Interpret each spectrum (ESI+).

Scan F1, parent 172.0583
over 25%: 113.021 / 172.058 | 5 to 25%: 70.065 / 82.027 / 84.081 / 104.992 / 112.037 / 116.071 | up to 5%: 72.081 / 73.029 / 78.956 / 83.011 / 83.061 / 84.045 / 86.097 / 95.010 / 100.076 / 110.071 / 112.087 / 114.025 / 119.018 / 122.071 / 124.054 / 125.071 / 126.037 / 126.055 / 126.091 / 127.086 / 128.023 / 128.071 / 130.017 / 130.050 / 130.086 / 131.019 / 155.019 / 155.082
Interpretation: Ion C5H11NNaO4+, likely [M+Na]+ of C5H11NO4; structure open. Class: Organooxygen compounds. It comes off at 0.3 min.
Ranked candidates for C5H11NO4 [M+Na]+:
0.08 3-amino-5-(hydroxymethyl)oxolane-2,4-diol, NC1C(O)OC(CO)C1O
0.06 beta-lyxofuranosylamine, NC1OC(CO)C(O)C1O
0.03 4-amino-4-deoxy-arabinopyranose, NC1COC(O)C(O)C1O
0.83 something else
Peak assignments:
m/z 70.065 C4H8N+ (loss of CH3NaO4)
m/z 82.027 C2H5NNaO+ (loss of C3H6O3)
m/z 112.037 C3H7NNaO2+ (loss of C2H4O2)
m/z 113.021 C3H6NaO3+ (loss of C2H5NO)
m/z 172.058 C5H11NNaO4+ precursor

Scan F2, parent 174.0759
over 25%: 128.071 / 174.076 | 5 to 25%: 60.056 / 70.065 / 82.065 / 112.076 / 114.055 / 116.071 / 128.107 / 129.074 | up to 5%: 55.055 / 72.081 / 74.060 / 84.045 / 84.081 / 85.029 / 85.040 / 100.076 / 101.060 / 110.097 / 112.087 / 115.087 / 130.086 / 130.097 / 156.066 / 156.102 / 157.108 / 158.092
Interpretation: Ion C7H12NO4+, likely [M+H]+ of C7H11NO4; structure open. Class: Carboxylic acids and derivatives. It comes off at 0.3 min.
Ranked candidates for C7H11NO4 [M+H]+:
0.14 2,6-Piperidinedicarboxylic acid, O=C(O)C1CCCC(C(=O)O)N1
0.86 something else
Peak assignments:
m/z 70.065 C4H8N+ (loss of C3H4O4)
m/z 82.065 C5H8N+ (loss of C2H4O4)
m/z 112.076 C6H10NO+ (loss of CH2O3)
m/z 114.055 C5H8NO2+ (loss of C2H4O2)
m/z 116.071 C5H10NO2+ (loss of C2H2O2)
m/z 128.071 C6H10NO2+ (loss of CH2O2)
m/z 174.076 C7H12NO4+ precursor

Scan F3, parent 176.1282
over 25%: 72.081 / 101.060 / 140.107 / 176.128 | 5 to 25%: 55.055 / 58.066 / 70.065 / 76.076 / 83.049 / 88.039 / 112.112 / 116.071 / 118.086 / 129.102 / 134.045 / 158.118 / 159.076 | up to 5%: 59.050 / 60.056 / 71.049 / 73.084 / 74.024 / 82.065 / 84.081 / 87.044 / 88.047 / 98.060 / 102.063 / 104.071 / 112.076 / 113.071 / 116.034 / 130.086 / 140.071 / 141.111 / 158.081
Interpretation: Ion C8H18NO3+, likely [M+H]+ of C8H17NO3; structure open. It comes off at 0.4 min.
Ranked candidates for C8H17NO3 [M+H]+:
0.33 5-(2-hydroxypropylamino)pentanoic acid, CC(O)CNCCCCC(=O)O
0.06 5-(1-hydroxypropan-2-ylamino)pentanoic acid, CC(CO)NCCCCC(=O)O
0.61 something else
Peak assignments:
m/z 55.055 C4H7+ (loss of C4H11NO3)
m/z 58.066 C3H8N+ (loss of C5H10O3)
m/z 59.050 C3H7O+ (loss of C5H11NO2)
m/z 70.065 C4H8N+ (loss of C4H10O3)
m/z 71.049 C4H7O+ (loss of C4H11NO2)
m/z 72.081 C4H10N+ (loss of C4H8O3)
m/z 74.024 C2H4NO2+ (loss of C6H14O)
m/z 76.076 C3H10NO+ (loss of C5H8O2)
m/z 82.065 C5H8N+ (loss of C3H10O3)
m/z 83.049 C5H7O+ (loss of C3H11NO2)
m/z 84.081 C5H10N+ (loss of C3H8O3)
m/z 87.044 C4H7O2+ (loss of C4H11NO)
m/z 88.039 C3H6NO2+ (loss of C5H12O)
m/z 98.060 C5H8NO+ (loss of C3H10O2)
m/z 101.060 C5H9O2+ (loss of C3H9NO)
m/z 104.071 C4H10NO2+ (loss of C4H8O)
m/z 112.076 C6H10NO+ (loss of C2H8O2)
m/z 112.112 C7H14N+ (loss of CH2O2 + H2O)
m/z 116.071 C5H10NO2+ (loss of C3H8O)
m/z 118.086 C5H12NO2+ (loss of C3H6O)
m/z 130.086 C6H12NO2+ (loss of C2H6O)
m/z 140.107 C8H14NO+ (loss of 2 H2O)
m/z 158.118 C8H16NO2+ (loss of H2O)
m/z 176.128 C8H18NO3+ precursor

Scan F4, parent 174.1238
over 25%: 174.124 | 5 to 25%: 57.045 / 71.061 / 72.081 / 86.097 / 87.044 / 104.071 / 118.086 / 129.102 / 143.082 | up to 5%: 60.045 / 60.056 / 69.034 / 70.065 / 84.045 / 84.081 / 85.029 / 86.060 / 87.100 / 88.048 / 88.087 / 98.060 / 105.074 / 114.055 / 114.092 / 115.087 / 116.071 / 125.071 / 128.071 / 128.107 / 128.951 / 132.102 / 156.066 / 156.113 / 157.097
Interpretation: Ion C7H16N3O2+, likely [M+H]+ of C7H15N3O2; structure open. Class: Carboxylic acids and derivatives. It comes off at 0.4 min.
Ranked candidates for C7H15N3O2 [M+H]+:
0.05 CN=C(N)NC(C(=O)O)C(C)C (in silico)
0.04 CN=C(NC)NCCCC(=O)O (in silico)
0.04 NIO, CC(=N)NCCCC(N)C(=O)O
0.87 something else
Peak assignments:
m/z 57.045 C2H5N2+ (loss of C5H11NO2)
m/z 70.065 C4H8N+ (loss of C3H8N2O2)
m/z 71.061 C3H7N2+ (loss of C4H9NO2)
m/z 72.081 C4H10N+ (loss of C3H6N2O2)
m/z 86.060 C4H8NO+ (loss of C3H8N2O)
m/z 86.097 C5H12N+ (loss of C2H4N2O2)
m/z 87.044 C4H7O2+ (loss of C3H9N3)
m/z 88.087 C3H10N3+ (loss of C4H6O2)
m/z 98.060 C5H8NO+ (loss of C2H8N2O)
m/z 104.071 C4H10NO2+ (loss of C3H6N2)
m/z 114.055 C5H8NO2+ (loss of C2H8N2)
m/z 115.087 C5H11N2O+ (loss of C2H5NO)
m/z 116.071 C5H10NO2+ (loss of C2H6N2)
m/z 118.086 C5H12NO2+ (loss of C2H4N2)
m/z 125.071 C6H9N2O+ (loss of CH7NO)
m/z 128.071 C6H10NO2+ (loss of CH6N2)
m/z 129.102 C6H13N2O+ (loss of CH3NO)
m/z 132.102 C6H14NO2+ (loss of CH2N2)
m/z 143.082 C6H11N2O2+ (loss of CH5N)
m/z 157.097 C7H13N2O2+ (loss of NH3)
m/z 174.124 C7H16N3O2+ precursor

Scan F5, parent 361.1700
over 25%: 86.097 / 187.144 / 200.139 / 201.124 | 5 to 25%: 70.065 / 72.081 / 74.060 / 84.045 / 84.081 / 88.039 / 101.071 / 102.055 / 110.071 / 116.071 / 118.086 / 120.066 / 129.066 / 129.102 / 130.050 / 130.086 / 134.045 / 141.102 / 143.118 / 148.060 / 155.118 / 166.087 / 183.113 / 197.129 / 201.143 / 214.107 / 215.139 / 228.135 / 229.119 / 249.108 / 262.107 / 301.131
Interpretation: Ion C14H25N4O7+, likely [M+H]+ of C14H24N4O7; structure open. It comes off at 0.5 min.
Peak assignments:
m/z 70.065 C4H8N+
m/z 72.081 C4H10N+
m/z 74.060 C3H8NO+
m/z 84.045 C4H6NO+
m/z 84.081 C5H10N+
m/z 86.097 C5H12N+
m/z 88.039 C3H6NO2+
m/z 101.071 C4H9N2O+
m/z 102.055 C4H8NO2+
m/z 110.071 C5H8N3+
m/z 116.071 C5H10NO2+
m/z 118.086 C5H12NO2+
m/z 120.066 C4H10NO3+
m/z 129.066 C5H9N2O2+
m/z 129.102 C6H13N2O+
m/z 130.050 C5H8NO3+
m/z 130.086 C6H12NO2+
m/z 134.045 C4H8NO4+
m/z 141.102 C7H13N2O+
m/z 143.118 C7H15N2O+
m/z 148.060 C5H10NO4+
m/z 155.118 C8H15N2O+
m/z 166.087 C9H12NO2+ (loss of C5H13N3O5)
m/z 183.113 C9H15N2O2+ (loss of C5H10N2O5)
m/z 187.144 C9H19N2O2+ (loss of C5H6N2O5)
m/z 197.129 C10H17N2O2+ (loss of C4H8N2O5)
m/z 200.139 C9H18N3O2+ (loss of C5H7NO5)
m/z 201.124 C9H17N2O3+ (loss of C5H8N2O4)
m/z 214.107 C10H16NO4+ (loss of C4H9N3O3)
m/z 215.139 C10H19N2O3+ (loss of C4H6N2O4)
m/z 228.135 C10H18N3O3+ (loss of C4H7NO4)
m/z 229.119 C10H17N2O4+ (loss of C4H8N2O3)
m/z 249.108 C9H17N2O6+ (loss of C5H8N2O)

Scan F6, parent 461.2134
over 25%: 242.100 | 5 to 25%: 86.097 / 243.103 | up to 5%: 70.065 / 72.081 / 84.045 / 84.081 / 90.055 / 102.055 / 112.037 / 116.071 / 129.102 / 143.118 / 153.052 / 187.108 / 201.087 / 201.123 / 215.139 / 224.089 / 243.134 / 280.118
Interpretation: The ion is C18H34N2NaO10+. It comes off at 0.6 min.
Peak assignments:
m/z 86.097 C5H12N+
m/z 242.100 C9H17NNaO5+

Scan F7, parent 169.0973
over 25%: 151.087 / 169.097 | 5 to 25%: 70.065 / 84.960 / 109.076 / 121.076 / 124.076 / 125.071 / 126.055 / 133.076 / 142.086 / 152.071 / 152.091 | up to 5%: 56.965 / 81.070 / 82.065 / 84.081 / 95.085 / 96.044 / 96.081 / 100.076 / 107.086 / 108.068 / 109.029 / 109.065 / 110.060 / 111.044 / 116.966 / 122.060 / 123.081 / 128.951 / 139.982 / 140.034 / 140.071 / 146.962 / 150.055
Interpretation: The ion is C8H13N2O2+. Class: Diazines. It comes off at 0.7 min.
Peak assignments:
m/z 70.065 C4H8N+ (loss of C4H5NO2)
m/z 109.076 C6H9N2+ (loss of C2H4O2)
m/z 121.076 C7H9N2+ (loss of CH4O2)
m/z 124.076 C7H10NO+ (loss of CH3NO)
m/z 125.071 C6H9N2O+ (loss of C2H4O)
m/z 126.055 C6H8NO2+ (loss of C2H5N)
m/z 133.076 C8H9N2+ (loss of 2 H2O)
m/z 142.086 C7H12NO2+ (loss of HCN)
m/z 151.087 C8H11N2O+ (loss of H2O)
m/z 152.071 C8H10NO2+ (loss of NH3)
m/z 169.097 C8H13N2O2+ precursor

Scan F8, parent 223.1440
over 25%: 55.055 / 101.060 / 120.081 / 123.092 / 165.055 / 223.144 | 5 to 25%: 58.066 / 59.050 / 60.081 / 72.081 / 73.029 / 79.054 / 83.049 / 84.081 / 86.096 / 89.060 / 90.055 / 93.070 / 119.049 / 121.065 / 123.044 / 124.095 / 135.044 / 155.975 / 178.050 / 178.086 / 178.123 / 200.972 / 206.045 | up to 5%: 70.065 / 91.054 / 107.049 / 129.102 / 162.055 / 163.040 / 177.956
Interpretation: The ion is C12H19N2O2+. It comes off at 0.7 min.
Peak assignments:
m/z 55.055 C4H7+ (loss of C8H12N2O2)
m/z 58.066 C3H8N+ (loss of C9H11NO2)
m/z 59.050 C3H7O+ (loss of C9H12N2O)
m/z 60.081 C3H10N+ (loss of C9H9NO2)
m/z 70.065 C4H8N+ (loss of C8H11NO2)
m/z 72.081 C4H10N+ (loss of C8H9NO2)
m/z 73.029 C3H5O2+ (loss of C9H14N2)
m/z 79.054 C6H7+ (loss of C6H12N2O2)
m/z 83.049 C5H7O+ (loss of C7H12N2O)
m/z 84.081 C5H10N+ (loss of C7H9NO2)
m/z 86.096 C5H12N+ (loss of C7H7NO2)
m/z 90.055 C3H8NO2+ (loss of C9H11N)
m/z 91.054 C7H7+ (loss of C5H12N2O2)
m/z 93.070 C7H9+ (loss of C5H10N2O2)
m/z 101.060 C5H9O2+ (loss of C7H10N2)
m/z 107.049 C7H7O+ (loss of C5H12N2O)
m/z 119.049 C8H7O+ (loss of C4H12N2O)
m/z 120.081 C8H10N+ (loss of C4H9NO2)
m/z 121.065 C8H9O+ (loss of C4H10N2O)
m/z 123.044 C7H7O2+ (loss of C5H12N2)
m/z 123.092 C7H11N2+ (loss of C5H8O2)
m/z 129.102 C6H13N2O+ (loss of C6H6O)
m/z 135.044 C8H7O2+ (loss of C4H12N2)
m/z 178.086 C10H12NO2+ (loss of C2H7N)
m/z 178.123 C11H16NO+ (loss of CH3NO)
m/z 223.144 C12H19N2O2+ precursor

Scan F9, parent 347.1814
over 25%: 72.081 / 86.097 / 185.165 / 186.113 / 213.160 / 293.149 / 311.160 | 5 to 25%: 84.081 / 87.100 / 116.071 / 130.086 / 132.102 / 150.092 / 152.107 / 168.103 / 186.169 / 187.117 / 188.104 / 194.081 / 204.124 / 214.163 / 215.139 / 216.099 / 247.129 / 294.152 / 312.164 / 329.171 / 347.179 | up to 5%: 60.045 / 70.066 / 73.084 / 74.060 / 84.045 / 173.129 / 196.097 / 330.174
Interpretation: Ion C15H27N2O7+, likely [M+H]+ of C15H26N2O7; structure open. Class: Carboxylic acids and derivatives. It comes off at 0.8 min.
Peak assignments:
m/z 70.066 C4H8N+
m/z 72.081 C4H10N+
m/z 74.060 C3H8NO+
m/z 84.081 C5H10N+
m/z 86.097 C5H12N+
m/z 116.071 C5H10NO2+
m/z 130.086 C6H12NO2+
m/z 132.102 C6H14NO2+
m/z 150.092 C9H12NO+ (loss of C6H15NO6)
m/z 152.107 C9H14NO+ (loss of C6H13NO6)
m/z 168.103 C9H14NO2+ (loss of C6H13NO5)
m/z 185.165 C10H21N2O+ (loss of C5H6O6)
m/z 186.113 C9H16NO3+ (loss of C6H11NO4)
m/z 204.124 C9H18NO4+ (loss of C6H9NO3)
m/z 213.160 C11H21N2O2+ (loss of C4H6O5)
m/z 215.139 C10H19N2O3+ (loss of C5H8O4)
m/z 247.129 C10H19N2O5+ (loss of C5H8O2)
m/z 293.149 C15H21N2O4+ (loss of 3 H2O)
m/z 311.160 C15H23N2O5+ (loss of 2 H2O)
m/z 329.171 C15H25N2O6+ (loss of H2O)
m/z 347.179 C15H27N2O7+ precursor

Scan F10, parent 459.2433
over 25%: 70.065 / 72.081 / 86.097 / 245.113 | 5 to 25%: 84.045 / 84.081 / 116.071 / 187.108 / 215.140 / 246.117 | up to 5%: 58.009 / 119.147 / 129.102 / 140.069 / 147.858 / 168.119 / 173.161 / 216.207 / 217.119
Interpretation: The ion is C20H35N4O8+. Class: Polypeptides. It comes off at 0.9 min.
Peak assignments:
m/z 70.065 C4H8N+
m/z 72.081 C4H10N+
m/z 84.045 C4H6NO+
m/z 84.081 C5H10N+
m/z 86.097 C5H12N+
m/z 116.071 C5H10NO2+
m/z 129.102 C6H13N2O+
m/z 187.108 C8H15N2O3+
m/z 215.140 C10H19N2O3+
m/z 216.207 C11H26N3O+
m/z 217.119 C9H17N2O4+
m/z 245.113 C10H17N2O5+

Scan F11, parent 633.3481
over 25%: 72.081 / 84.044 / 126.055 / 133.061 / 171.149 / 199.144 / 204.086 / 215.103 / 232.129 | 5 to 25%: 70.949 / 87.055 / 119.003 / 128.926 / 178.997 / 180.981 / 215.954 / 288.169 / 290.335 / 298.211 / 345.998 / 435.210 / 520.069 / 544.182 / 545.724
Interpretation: Ion C27H49N6O11+, likely [M+H]+ of C27H48N6O11; structure open. Class: Saccharolipids. It comes off at 0.9 min.
Ranked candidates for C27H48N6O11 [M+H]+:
0.19 CC(=O)NC1C(NC(=O)CC(NC(=O)C(NC(=O)C(NC(=O)C(N)C(C)C)C(C)C)C(C)C)C(=O)O)OC(CO)C(O)C1O (in silico)
0.81 something else
Peak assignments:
m/z 72.081 C4H10N+
m/z 84.044 C4H6NO+
m/z 87.055 C3H7N2O+
m/z 126.055 C6H8NO2+
m/z 133.061 C4H9N2O3+
m/z 171.149 C9H19N2O+
m/z 199.144 C10H19N2O2+
m/z 204.086 C8H14NO5+
m/z 215.103 C9H15N2O4+
m/z 232.129 C9H18N3O4+
m/z 298.211 C13H26N6O2+•

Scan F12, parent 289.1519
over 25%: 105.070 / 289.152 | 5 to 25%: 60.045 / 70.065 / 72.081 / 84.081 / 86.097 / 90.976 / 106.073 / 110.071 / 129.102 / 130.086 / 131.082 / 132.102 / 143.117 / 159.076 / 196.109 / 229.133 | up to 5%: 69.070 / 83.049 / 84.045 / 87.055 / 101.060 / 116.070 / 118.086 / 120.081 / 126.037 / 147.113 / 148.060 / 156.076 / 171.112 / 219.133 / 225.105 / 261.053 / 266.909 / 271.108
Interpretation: Ion C14H22N2NaO3+, likely [M+Na]+ of C14H22N2O3; structure open. Class: Phenols. This ion alone may not settle the call. It comes off at 1.0 min.
Peak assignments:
m/z 60.045 C2H6NO+
m/z 70.065 C4H8N+
m/z 72.081 C4H10N+
m/z 84.081 C5H10N+
m/z 86.097 C5H12N+
m/z 105.070 C8H9+ (loss of C6H13N2NaO3)
m/z 129.102 C6H13N2O+ (loss of C8H9NaO2)
m/z 130.086 C6H12NO2+ (loss of C8H10NNaO)
m/z 131.082 C5H11N2O2+ (loss of C9H11NaO)
m/z 132.102 C6H14NO2+ (loss of C8H8NNaO)
m/z 143.117 C7H15N2O+ (loss of C7H7NaO2)
m/z 159.076 C6H11N2O3+ (loss of C8H11Na)
m/z 171.112 C8H15N2O2+ (loss of C6H7NaO)
m/z 196.109 C11H16O3+•
m/z 229.133 C14H17N2O+ (loss of H5NaO2)
m/z 289.152 C14H22N2NaO3+ precursor

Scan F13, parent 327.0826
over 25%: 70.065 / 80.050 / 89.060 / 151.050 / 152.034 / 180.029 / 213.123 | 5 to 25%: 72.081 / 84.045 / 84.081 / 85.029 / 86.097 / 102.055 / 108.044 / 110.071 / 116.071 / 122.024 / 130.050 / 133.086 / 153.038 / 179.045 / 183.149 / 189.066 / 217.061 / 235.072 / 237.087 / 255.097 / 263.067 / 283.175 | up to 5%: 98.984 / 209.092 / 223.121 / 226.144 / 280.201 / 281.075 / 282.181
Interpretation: Ion C13H15N2O8+, likely [M+H]+ of C13H14N2O8; structure open. Class: Carboxylic acids and derivatives. It comes off at 1.3 min.
Peak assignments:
m/z 70.065 C4H8N+
m/z 72.081 C4H10N+
m/z 80.050 C5H6N+
m/z 84.045 C4H6NO+
m/z 84.081 C5H10N+
m/z 85.029 C4H5O2+
m/z 89.060 C4H9O2+
m/z 102.055 C4H8NO2+
m/z 108.044 C6H6NO+
m/z 116.071 C5H10NO2+
m/z 122.024 C6H4NO2+
m/z 130.050 C5H8NO3+ (loss of C8H7NO5)
m/z 151.050 C7H7N2O2+ (loss of C6H8O6)
m/z 152.034 C7H6NO3+ (loss of C6H9NO5)
m/z 179.045 C8H7N2O3+ (loss of C5H8O5)
m/z 180.029 C8H6NO4+ (loss of C5H9NO4)
m/z 189.066 C10H9N2O2+ (loss of C3H6O6)
m/z 209.092 C10H13N2O3+ (loss of C3H2O5)
m/z 217.061 C11H9N2O3+ (loss of C2H6O5)
m/z 235.072 C11H11N2O4+ (loss of C2H4O4)
m/z 237.087 C11H13N2O4+ (loss of C2H2O4)
m/z 255.097 C11H15N2O5+ (loss of C2O3)
m/z 263.067 C12H11N2O5+ (loss of CH2O2 + H2O)

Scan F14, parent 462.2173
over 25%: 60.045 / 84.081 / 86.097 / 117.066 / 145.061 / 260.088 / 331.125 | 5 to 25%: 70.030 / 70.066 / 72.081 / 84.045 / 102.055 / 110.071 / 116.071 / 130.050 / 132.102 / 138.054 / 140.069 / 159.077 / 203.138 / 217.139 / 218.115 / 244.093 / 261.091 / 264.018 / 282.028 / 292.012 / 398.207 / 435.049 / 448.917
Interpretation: Ion C18H32N5O9+, likely [M+H]+ of C18H31N5O9; structure open. Class: Carboxylic acids and derivatives. It comes off at 1.3 min.
Peak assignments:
m/z 60.045 C2H6NO+
m/z 70.030 C3H4NO+
m/z 70.066 C4H8N+
m/z 72.081 C4H10N+
m/z 84.045 C4H6NO+
m/z 84.081 C5H10N+
m/z 86.097 C5H12N+
m/z 102.055 C4H8NO2+
m/z 110.071 C5H8N3+
m/z 116.071 C5H10NO2+
m/z 117.066 C4H9N2O2+
m/z 130.050 C5H8NO3+
m/z 132.102 C6H14NO2+
m/z 145.061 C5H9N2O3+
m/z 159.077 C6H11N2O3+
m/z 203.138 C9H19N2O3+
m/z 244.093 C9H14N3O5+
m/z 260.088 C9H14N3O6+
m/z 331.125 C12H19N4O7+ (loss of C6H13NO2)

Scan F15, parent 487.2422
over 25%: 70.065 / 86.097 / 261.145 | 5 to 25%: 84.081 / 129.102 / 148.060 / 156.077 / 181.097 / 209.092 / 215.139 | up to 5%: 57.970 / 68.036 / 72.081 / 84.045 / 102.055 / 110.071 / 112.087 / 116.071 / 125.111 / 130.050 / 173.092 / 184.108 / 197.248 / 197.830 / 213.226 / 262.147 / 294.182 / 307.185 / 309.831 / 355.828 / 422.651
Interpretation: Ion C21H35N4O9+, likely [M+H]+ of C21H34N4O9; structure open. It comes off at 1.3 min.
Ranked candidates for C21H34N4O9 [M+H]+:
0.07 CC(C)CC(NC(=O)C1CCCN1C(=O)C(N)CCC(=O)O)C(=O)NC(CCC(=O)O)C(=O)O (in silico)
0.03 CCC(C)C(NC(=O)C1CCCN1C(=O)C(N)CCC(=O)O)C(=O)NC(CCC(=O)O)C(=O)O (in silico)
0.90 something else
Peak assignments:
m/z 70.065 C4H8N+
m/z 84.045 C4H6NO+
m/z 84.081 C5H10N+
m/z 86.097 C5H12N+
m/z 129.102 C6H13N2O+
m/z 148.060 C5H10NO4+
m/z 156.077 C6H10N3O2+
m/z 181.097 C9H13N2O2+
m/z 209.092 C10H13N2O3+
m/z 215.139 C10H19N2O3+
m/z 261.145 C11H21N2O5+

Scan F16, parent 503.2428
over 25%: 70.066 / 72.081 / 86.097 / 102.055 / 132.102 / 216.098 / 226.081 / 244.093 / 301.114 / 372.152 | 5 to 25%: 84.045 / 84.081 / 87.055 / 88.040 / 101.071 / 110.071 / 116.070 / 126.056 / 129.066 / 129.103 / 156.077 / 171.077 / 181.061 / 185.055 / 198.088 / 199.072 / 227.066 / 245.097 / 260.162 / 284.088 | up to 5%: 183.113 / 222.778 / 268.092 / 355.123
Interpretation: Ion C20H35N6O9+, likely [M+H]+ of C20H34N6O9; structure open. It comes off at 1.5 min.
Peak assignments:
m/z 70.066 C4H8N+
m/z 72.081 C4H10N+
m/z 84.045 C4H6NO+
m/z 84.081 C5H10N+
m/z 86.097 C5H12N+
m/z 87.055 C3H7N2O+
m/z 88.040 C3H6NO2+
m/z 101.071 C4H9N2O+
m/z 102.055 C4H8NO2+
m/z 110.071 C5H8N3+
m/z 116.070 C5H10NO2+
m/z 126.056 C6H8NO2+
m/z 129.066 C5H9N2O2+
m/z 129.103 C6H13N2O+
m/z 132.102 C6H14NO2+
m/z 156.077 C6H10N3O2+
m/z 171.077 C7H11N2O3+
m/z 181.061 C8H9N2O3+
m/z 183.113 C9H15N2O2+
m/z 185.055 C7H9N2O4+
m/z 198.088 C8H12N3O3+
m/z 199.072 C8H11N2O4+
m/z 216.098 C8H14N3O4+
m/z 227.066 C9H11N2O5+
m/z 244.093 C9H14N3O5+
m/z 284.088 C11H14N3O6+
m/z 301.114 C11H17N4O6+
m/z 355.123 C9H19N6O9+ (loss of C11H16)
m/z 372.152 C14H22N5O7+ (loss of C6H13NO2)

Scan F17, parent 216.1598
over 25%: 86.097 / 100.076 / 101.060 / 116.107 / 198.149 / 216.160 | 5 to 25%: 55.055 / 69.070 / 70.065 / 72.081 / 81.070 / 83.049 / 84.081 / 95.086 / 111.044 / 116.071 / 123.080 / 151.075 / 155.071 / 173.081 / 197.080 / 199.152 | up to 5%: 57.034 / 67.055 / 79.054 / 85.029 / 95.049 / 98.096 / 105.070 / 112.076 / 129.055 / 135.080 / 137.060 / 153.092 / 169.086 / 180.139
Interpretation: Ion C11H22NO3+, likely [M+H]+ of C11H21NO3; structure open. It comes off at 1.5 min.
Peak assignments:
m/z 55.055 C4H7+ (loss of C7H15NO3)
m/z 69.070 C5H9+ (loss of C6H13NO3)
m/z 70.065 C4H8N+ (loss of C7H14O3)
m/z 72.081 C4H10N+ (loss of C7H12O3)
m/z 81.070 C6H9+ (loss of C5H13NO3)
m/z 83.049 C5H7O+ (loss of C6H15NO2)
m/z 84.081 C5H10N+ (loss of C6H12O3)
m/z 86.097 C5H12N+ (loss of C6H10O3)
m/z 95.086 C7H11+ (loss of C4H11NO3)
m/z 100.076 C5H10NO+ (loss of C6H12O2)
m/z 101.060 C5H9O2+ (loss of C6H13NO)
m/z 111.044 C6H7O2+ (loss of C5H15NO)
m/z 116.071 C5H10NO2+ (loss of C6H12O)
m/z 116.107 C6H14NO+ (loss of C5H8O2)
m/z 123.080 C8H11O+ (loss of C3H11NO2)
m/z 198.149 C11H20NO2+ (loss of H2O)
m/z 216.160 C11H22NO3+ precursor

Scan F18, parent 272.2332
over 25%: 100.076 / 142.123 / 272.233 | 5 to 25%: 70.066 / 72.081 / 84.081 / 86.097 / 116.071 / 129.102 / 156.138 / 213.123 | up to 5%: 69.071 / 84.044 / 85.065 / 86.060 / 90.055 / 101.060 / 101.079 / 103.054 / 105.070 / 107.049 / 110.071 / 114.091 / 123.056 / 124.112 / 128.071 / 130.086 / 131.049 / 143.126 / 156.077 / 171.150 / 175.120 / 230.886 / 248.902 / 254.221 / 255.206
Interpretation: Ion C14H30N3O2+, likely [M+H]+ of C14H29N3O2; structure open. It comes off at 1.5 min.
Peak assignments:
m/z 70.066 C4H8N+
m/z 72.081 C4H10N+
m/z 84.081 C5H10N+ (loss of C9H20N2O2)
m/z 86.097 C5H12N+ (loss of C9H18N2O2)
m/z 100.076 C5H10NO+ (loss of C9H20N2O)
m/z 110.071 C5H8N3+ (loss of C9H22O2)
m/z 116.071 C5H10NO2+ (loss of C9H20N2)
m/z 129.102 C6H13N2O+ (loss of C8H17NO)
m/z 142.123 C8H16NO+ (loss of C6H14N2O)
m/z 156.138 C9H18NO+ (loss of C5H12N2O)
m/z 272.233 C14H30N3O2+ precursor

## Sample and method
Sample origin: Mus musculus
Mass spectrometer: Q Exactive
Strain: C57BL/6N
Material: feces
Method: C18 UHPLC, Q Exactive, positive mode
Data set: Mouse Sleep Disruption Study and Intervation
